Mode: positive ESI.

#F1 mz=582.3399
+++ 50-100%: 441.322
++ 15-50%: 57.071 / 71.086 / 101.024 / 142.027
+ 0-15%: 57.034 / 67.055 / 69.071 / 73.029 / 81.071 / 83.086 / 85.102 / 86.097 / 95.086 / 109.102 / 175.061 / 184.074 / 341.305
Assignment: The ion is C27H53NO10P+. Likely class: Glycerophospholipids. tR 3.0 min.
Assigned peaks: 57.034 C3H5O+ | 57.071 C4H9+ | 67.055 C5H7+ | 69.071 C5H9+ | 71.086 C5H11+ | 73.029 C3H5O2+ | 81.071 C6H9+ | 83.086 C6H11+ | 85.102 C6H13+ | 86.097 C5H12N+ | 95.086 C7H11+ | 101.024 C4H5O3+ | 109.102 C8H13+ | 142.027 C2H9NO4P+ | 175.061 C7H11O5+ | 184.074 C5H15NO4P+ | 441.322 C25H45O6+

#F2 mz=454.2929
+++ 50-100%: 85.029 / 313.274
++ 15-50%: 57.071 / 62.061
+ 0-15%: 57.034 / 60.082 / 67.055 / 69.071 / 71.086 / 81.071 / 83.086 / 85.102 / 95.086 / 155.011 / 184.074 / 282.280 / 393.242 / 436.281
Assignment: The ion is C21H45NO7P+. Likely class: Glycerophospholipids. tR 3.1 min.
Assigned peaks: 57.034 C3H5O+ | 57.071 C4H9+ | 60.082 C3H10N+ | 62.061 C2H8NO+ | 67.055 C5H7+ | 69.071 C5H9+ | 71.086 C5H11+ | 81.071 C6H9+ | 83.086 C6H11+ | 85.029 C4H5O2+ | 85.102 C6H13+ | 95.086 C7H11+ | 155.011 C3H8O5P+ | 184.074 C5H15NO4P+ | 282.280 C18H36NO+ | 313.274 C19H37O3+ | 393.242 C19H38O6P+ (loss of C2H7NO)

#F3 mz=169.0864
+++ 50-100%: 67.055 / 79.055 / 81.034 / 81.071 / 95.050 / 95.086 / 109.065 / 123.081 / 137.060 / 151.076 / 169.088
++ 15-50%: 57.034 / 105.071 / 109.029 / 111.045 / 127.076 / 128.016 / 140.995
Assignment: The ion is C9H13O3+. tR 2.3 min.
Chance of each structure for C9H12O3 [M+H]+: 3-methyl-2-(3-oxobutyl)-2H-furan-5-one, CC(=O)CCC1OC(=O)C=C1C: 0.09 | Epoxyoxophorone, CC1(C)CC(=O)C2OC2(C)C1=O: 0.04 | 2-(3-oxobutyl)cyclopentane-1,3-dione, CC(=O)CCC1C(=O)CCC1=O: 0.03 | CC(=O)CCC1=C(C)COC1=O (in silico): 0.03 | not listed: 0.81
Assigned peaks: 57.034 C3H5O+ | 67.055 C5H7+ | 79.055 C6H7+ (loss of C3H6O3) | 81.034 C5H5O+ (loss of C4H8O2) | 81.071 C6H9+ (loss of C3H4O3) | 95.050 C6H7O+ (loss of C3H6O2) | 95.086 C7H11+ (loss of C2H2O3) | 105.071 C8H9+ (loss of CH2O2 + H2O) | 109.029 C6H5O2+ (loss of C3H8O) | 109.065 C7H9O+ (loss of C2H4O2) | 111.045 C6H7O2+ (loss of C3H6O) | 123.081 C8H11O+ (loss of CH2O2) | 127.076 C7H11O2+ (loss of C2H2O) | 137.060 C8H9O2+ (loss of CH4O) | 151.076 C9H11O2+ (loss of H2O) | 169.088 C9H13O3+ (precursor)

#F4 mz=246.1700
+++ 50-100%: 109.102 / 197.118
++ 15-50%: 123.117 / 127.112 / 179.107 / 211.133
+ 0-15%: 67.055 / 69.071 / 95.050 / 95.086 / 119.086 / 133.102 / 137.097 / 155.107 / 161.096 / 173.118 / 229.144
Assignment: The ion is C12H24NO4+. Likely class: Keto acids and derivatives. tR 2.6 min.
Assigned peaks: 67.055 C5H7+ | 69.071 C5H9+ | 95.050 C6H7O+ | 95.086 C7H11+ | 109.102 C8H13+ | 119.086 C9H11+ | 123.117 C9H15+ | 127.112 C8H15O+ | 133.102 C10H13+ | 137.097 C9H13O+ | 155.107 C9H15O2+ (loss of C3H9NO2) | 161.096 C11H13O+ (loss of CH11NO3) | 173.118 C9H17O3+ (loss of C3H7NO) | 179.107 C11H15O2+ (loss of CH9NO2) | 197.118 C11H17O3+ (loss of CH7NO) | 211.133 C12H19O3+ (loss of H2O + NH3) | 229.144 C12H21O4+ (loss of NH3)

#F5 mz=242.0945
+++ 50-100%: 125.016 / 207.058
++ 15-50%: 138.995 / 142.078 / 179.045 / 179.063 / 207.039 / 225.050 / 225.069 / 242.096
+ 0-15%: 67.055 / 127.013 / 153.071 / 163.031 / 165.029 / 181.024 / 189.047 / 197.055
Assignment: Ion C12H17ClNO2+, likely [M+NH4]+ of C12H13ClO2; structure open. tR 1.8 min.
Chance of each structure for C12H13ClO2 [M+NH4]+: 2-(2-chlorophenyl)-2-hydroxycyclohexan-1-one, O=C1CCCCC1(O)c1ccccc1Cl: 0.40 | not listed: 0.60
Assigned peaks: 67.055 C5H7+ | 125.016 C7H6Cl+ | 138.995 C7H4ClO+ | 142.078 C11H10+• | 163.031 C10H8Cl+ (loss of C2H9NO2) | 179.063 C11H12Cl+ (loss of CH5NO2) | 189.047 C12H10Cl+ (loss of 2 H2O + NH3) | 207.058 C12H12ClO+ (loss of H2O + NH3) | 225.069 C12H14ClO2+ (loss of NH3) | 242.096 C12H17ClNO2+ (precursor)

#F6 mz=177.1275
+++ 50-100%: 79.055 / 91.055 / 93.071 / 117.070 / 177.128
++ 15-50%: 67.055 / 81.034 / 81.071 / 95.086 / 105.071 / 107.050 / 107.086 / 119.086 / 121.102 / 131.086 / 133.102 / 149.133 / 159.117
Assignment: The ion is C12H17O+. tR 2.8 min.
Assigned peaks: 67.055 C5H7+ | 79.055 C6H7+ (loss of C6H10O) | 81.034 C5H5O+ (loss of C7H12) | 81.071 C6H9+ (loss of C6H8O) | 91.055 C7H7+ (loss of C5H10O) | 93.071 C7H9+ (loss of C5H8O) | 95.086 C7H11+ (loss of C5H6O) | 105.071 C8H9+ (loss of C4H8O) | 107.050 C7H7O+ (loss of C5H10) | 107.086 C8H11+ (loss of C4H6O) | 117.070 C9H9+ (loss of C3H8O) | 119.086 C9H11+ (loss of C3H6O) | 121.102 C9H13+ (loss of C3H4O) | 131.086 C10H11+ (loss of C2H6O) | 133.102 C10H13+ (loss of C2H4O) | 149.133 C11H17+ (loss of CO) | 159.117 C12H15+ (loss of H2O) | 177.128 C12H17O+ (precursor)

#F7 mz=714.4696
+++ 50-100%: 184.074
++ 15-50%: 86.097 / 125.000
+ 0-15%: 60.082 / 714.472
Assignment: The ion is C38H69NO9P+. Likely class: Glycerophospholipids. tR 3.2 min.
Assigned peaks: 60.082 C3H10N+ | 86.097 C5H12N+ | 125.000 C2H6O4P+ | 184.074 C5H15NO4P+ | 714.472 C38H69NO9P+ (precursor)

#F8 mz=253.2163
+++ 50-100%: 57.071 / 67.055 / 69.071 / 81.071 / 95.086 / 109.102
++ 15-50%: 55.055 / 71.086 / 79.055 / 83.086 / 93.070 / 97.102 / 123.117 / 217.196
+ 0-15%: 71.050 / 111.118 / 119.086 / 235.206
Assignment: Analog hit: FA 18:1 | [M+H]+ | delta -30.0470 | -C2H6. 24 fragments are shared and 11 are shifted. Ion C16H29O2+, neutral C16H28O2. Treat the relationship as a lead only. tR 0.2 min.
Assigned peaks: 55.055 C4H7+ | 57.071 C4H9+ | 67.055 C5H7+ | 69.071 C5H9+ | 71.050 C4H7O+ | 71.086 C5H11+ | 79.055 C6H7+ | 81.071 C6H9+ | 83.086 C6H11+ | 93.070 C7H9+ | 95.086 C7H11+ | 97.102 C7H13+ | 109.102 C8H13+ | 111.118 C8H15+ | 119.086 C9H11+ | 123.117 C9H15+ | 217.196 C16H25+ (loss of 2 H2O)

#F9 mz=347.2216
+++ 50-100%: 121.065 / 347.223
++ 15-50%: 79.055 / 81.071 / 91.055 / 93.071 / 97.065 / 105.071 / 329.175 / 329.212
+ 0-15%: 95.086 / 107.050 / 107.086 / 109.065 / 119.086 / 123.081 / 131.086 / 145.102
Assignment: The ion is C21H31O4+. tR 2.6 min.
Assigned peaks: 79.055 C6H7+ | 81.071 C6H9+ | 91.055 C7H7+ | 93.071 C7H9+ | 95.086 C7H11+ | 97.065 C6H9O+ | 105.071 C8H9+ | 107.050 C7H7O+ | 107.086 C8H11+ | 109.065 C7H9O+ | 119.086 C9H11+ | 121.065 C8H9O+ | 123.081 C8H11O+ | 131.086 C10H11+ | 145.102 C11H13+ | 329.212 C21H29O3+ (loss of H2O) | 347.223 C21H31O4+ (precursor)

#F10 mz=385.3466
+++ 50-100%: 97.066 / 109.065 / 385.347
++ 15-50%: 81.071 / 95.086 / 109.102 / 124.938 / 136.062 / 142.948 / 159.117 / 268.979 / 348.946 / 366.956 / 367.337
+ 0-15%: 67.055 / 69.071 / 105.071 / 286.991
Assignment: Precursor ion composition C27H45O+; no structure assigned. tR 0.6 min.
Assigned peaks: 67.055 C5H7+ | 69.071 C5H9+ | 81.071 C6H9+ | 95.086 C7H11+ | 97.066 C6H9O+ | 105.071 C8H9+ | 109.065 C7H9O+ | 109.102 C8H13+ | 159.117 C12H15+ | 367.337 C27H43+ (loss of H2O) | 385.347 C27H45O+ (precursor)

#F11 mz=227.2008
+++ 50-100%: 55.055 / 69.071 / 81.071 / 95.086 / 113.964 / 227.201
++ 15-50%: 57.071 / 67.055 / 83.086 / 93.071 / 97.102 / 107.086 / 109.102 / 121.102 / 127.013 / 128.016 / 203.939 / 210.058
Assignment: The ion is C14H27O2+. Likely class: Fatty Acyls. tR 1.0 min.
Assigned peaks: 55.055 C4H7+ | 57.071 C4H9+ | 67.055 C5H7+ | 69.071 C5H9+ | 81.071 C6H9+ | 83.086 C6H11+ | 93.071 C7H9+ | 95.086 C7H11+ | 97.102 C7H13+ | 107.086 C8H11+ | 109.102 C8H13+ | 121.102 C9H13+ | 227.201 C14H27O2+ (precursor)

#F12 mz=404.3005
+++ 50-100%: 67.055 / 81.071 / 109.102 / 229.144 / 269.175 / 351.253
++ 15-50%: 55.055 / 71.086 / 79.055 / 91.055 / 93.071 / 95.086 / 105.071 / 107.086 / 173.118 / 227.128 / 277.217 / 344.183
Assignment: Ion C21H42NO6+, likely [M+NH4]+ of C21H38O6; structure open. tR 2.8 min.
Assigned peaks: 55.055 C4H7+ | 67.055 C5H7+ | 71.086 C5H11+ | 79.055 C6H7+ | 81.071 C6H9+ | 91.055 C7H7+ | 93.071 C7H9+ | 95.086 C7H11+ | 105.071 C8H9+ | 107.086 C8H11+ | 109.102 C8H13+ | 173.118 C9H17O3+ | 229.144 C12H21O4+ | 277.217 C18H29O2+

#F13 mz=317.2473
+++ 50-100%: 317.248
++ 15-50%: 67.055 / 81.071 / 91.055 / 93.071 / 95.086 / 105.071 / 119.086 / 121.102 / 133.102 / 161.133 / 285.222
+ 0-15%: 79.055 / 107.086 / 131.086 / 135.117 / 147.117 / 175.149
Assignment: The ion is C21H33O2+. tR 3.4 min.
Assigned peaks: 67.055 C5H7+ | 79.055 C6H7+ | 81.071 C6H9+ | 91.055 C7H7+ | 93.071 C7H9+ | 95.086 C7H11+ | 105.071 C8H9+ | 107.086 C8H11+ | 119.086 C9H11+ | 121.102 C9H13+ | 131.086 C10H11+ | 133.102 C10H13+ | 135.117 C10H15+ | 147.117 C11H15+ | 161.133 C12H17+ | 175.149 C13H19+ | 285.222 C20H29O+ (loss of CH4O) | 317.248 C21H33O2+ (precursor)

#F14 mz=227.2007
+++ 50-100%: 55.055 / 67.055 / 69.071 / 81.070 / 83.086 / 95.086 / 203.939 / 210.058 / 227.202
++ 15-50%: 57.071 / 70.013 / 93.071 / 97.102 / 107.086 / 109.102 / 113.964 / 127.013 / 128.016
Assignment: The ion is C14H27O2+. tR 1.6 min.
Assigned peaks: 55.055 C4H7+ | 57.071 C4H9+ | 67.055 C5H7+ | 69.071 C5H9+ | 81.070 C6H9+ | 83.086 C6H11+ | 93.071 C7H9+ | 95.086 C7H11+ | 97.102 C7H13+ | 107.086 C8H11+ | 109.102 C8H13+ | 227.202 C14H27O2+ (precursor)

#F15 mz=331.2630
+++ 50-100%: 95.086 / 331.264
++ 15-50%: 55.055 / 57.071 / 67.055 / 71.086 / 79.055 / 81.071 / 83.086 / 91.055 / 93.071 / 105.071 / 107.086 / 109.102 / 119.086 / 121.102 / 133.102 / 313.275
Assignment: The ion is C22H35O2+. tR 3.3 min.
Assigned peaks: 55.055 C4H7+ | 57.071 C4H9+ | 67.055 C5H7+ | 71.086 C5H11+ | 79.055 C6H7+ | 81.071 C6H9+ | 83.086 C6H11+ | 91.055 C7H7+ | 93.071 C7H9+ | 95.086 C7H11+ | 105.071 C8H9+ | 107.086 C8H11+ | 109.102 C8H13+ | 119.086 C9H11+ | 121.102 C9H13+ | 133.102 C10H13+ | 331.264 C22H35O2+ (precursor)

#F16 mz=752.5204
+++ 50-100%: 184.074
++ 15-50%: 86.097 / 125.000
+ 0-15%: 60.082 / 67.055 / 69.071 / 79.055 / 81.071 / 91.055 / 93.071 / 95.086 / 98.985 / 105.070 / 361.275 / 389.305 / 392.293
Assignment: phosphatidylcholine; PC 34:5; C42H74NO8P; [M+H]+. Sum composition; the individual chains are not resolved. tR 3.5 min.
Assigned peaks: 60.082 C3H10N+ | 67.055 C5H7+ | 69.071 C5H9+ | 79.055 C6H7+ | 81.071 C6H9+ | 86.097 C5H12N+ | 91.055 C7H7+ | 93.071 C7H9+ | 95.086 C7H11+ | 98.985 H4O4P+ | 105.070 C8H9+ | 125.000 C2H6O4P+ | 184.074 C5H15NO4P+ | 361.275 C23H37O3+

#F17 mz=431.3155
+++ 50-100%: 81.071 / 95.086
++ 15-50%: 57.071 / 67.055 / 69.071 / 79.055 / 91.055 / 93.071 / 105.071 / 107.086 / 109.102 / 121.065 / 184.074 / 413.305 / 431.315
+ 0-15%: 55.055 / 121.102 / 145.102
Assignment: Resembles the [M+H]+ spectrum of Ergosterol peroxide (CC(C)C(C)C=CC(C)C1CCC2C1(C)CCC1C23C=CC2(CC(O)CCC12C)OO3, m/z 429.3363); the precursor differs by +O -CH2. 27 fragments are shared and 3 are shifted. Ion C27H43O4+, neutral C27H42O4. Treat the relationship as a lead only. tR 3.3 min.
Assigned peaks: 55.055 C4H7+ | 57.071 C4H9+ | 67.055 C5H7+ | 69.071 C5H9+ | 79.055 C6H7+ | 81.071 C6H9+ | 91.055 C7H7+ | 93.071 C7H9+ | 95.086 C7H11+ | 105.071 C8H9+ | 107.086 C8H11+ | 109.102 C8H13+ | 121.065 C8H9O+ | 121.102 C9H13+ | 145.102 C11H13+ | 431.315 C27H43O4+ (precursor)

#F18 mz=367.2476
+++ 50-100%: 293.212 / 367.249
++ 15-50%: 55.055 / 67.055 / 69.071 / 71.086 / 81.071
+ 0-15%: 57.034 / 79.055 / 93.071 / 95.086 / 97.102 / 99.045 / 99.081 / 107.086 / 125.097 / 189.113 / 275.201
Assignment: The ion is C21H35O5+. tR 2.8 min.
Assigned peaks: 55.055 C4H7+ | 57.034 C3H5O+ | 67.055 C5H7+ | 69.071 C5H9+ | 71.086 C5H11+ | 79.055 C6H7+ | 81.071 C6H9+ | 93.071 C7H9+ | 95.086 C7H11+ | 97.102 C7H13+ | 99.045 C5H7O2+ | 99.081 C6H11O+ | 107.086 C8H11+ | 125.097 C8H13O+ | 189.113 C9H17O4+ | 275.201 C18H27O2+ (loss of C3H8O3) | 293.212 C18H29O3+ (loss of C3H6O2) | 367.249 C21H35O5+ (precursor)

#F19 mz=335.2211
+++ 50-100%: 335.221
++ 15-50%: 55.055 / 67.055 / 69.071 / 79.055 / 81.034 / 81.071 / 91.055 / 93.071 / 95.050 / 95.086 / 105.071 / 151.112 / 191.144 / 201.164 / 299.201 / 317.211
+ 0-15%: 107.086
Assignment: Tentative: 14-deoxyandrographolide (C20H30O4, [M+H]+), C=C1CCC2C(C)(CO)C(O)CCC2(C)C1CCC1=CCOC1=O, or a close isomer. Belongs to Lipids and lipid-like molecules / Prenol lipids. tR 2.8 min.
Assigned peaks: 55.055 C4H7+ | 67.055 C5H7+ | 69.071 C5H9+ | 79.055 C6H7+ | 81.071 C6H9+ | 91.055 C7H7+ | 93.071 C7H9+ | 95.050 C6H7O+ | 95.086 C7H11+ | 105.071 C8H9+ | 107.086 C8H11+ | 335.221 C20H31O4+ (precursor)

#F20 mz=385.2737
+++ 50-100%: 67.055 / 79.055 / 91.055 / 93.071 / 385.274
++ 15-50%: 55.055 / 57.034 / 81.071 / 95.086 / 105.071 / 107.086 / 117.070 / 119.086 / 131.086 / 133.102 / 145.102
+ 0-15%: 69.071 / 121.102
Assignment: The ion is C25H37O3+. tR 3.1 min.
Assigned peaks: 55.055 C4H7+ | 57.034 C3H5O+ | 67.055 C5H7+ | 69.071 C5H9+ | 79.055 C6H7+ | 81.071 C6H9+ | 91.055 C7H7+ | 93.071 C7H9+ | 95.086 C7H11+ | 105.071 C8H9+ | 107.086 C8H11+ | 117.070 C9H9+ | 119.086 C9H11+ | 121.102 C9H13+ | 131.086 C10H11+ | 133.102 C10H13+ | 145.102 C11H13+ | 385.274 C25H37O3+ (precursor)

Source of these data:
Organism: Mus musculus
Mass spectrometer: Q Exactive Plus
Treatment: influenza A virus infection
Latitude and longitude as deposited: 35.19 N, 97.44 W
Health: influenza
Extract: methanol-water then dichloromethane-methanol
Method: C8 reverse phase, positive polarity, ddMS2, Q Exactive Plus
Material: lung tissue
Study: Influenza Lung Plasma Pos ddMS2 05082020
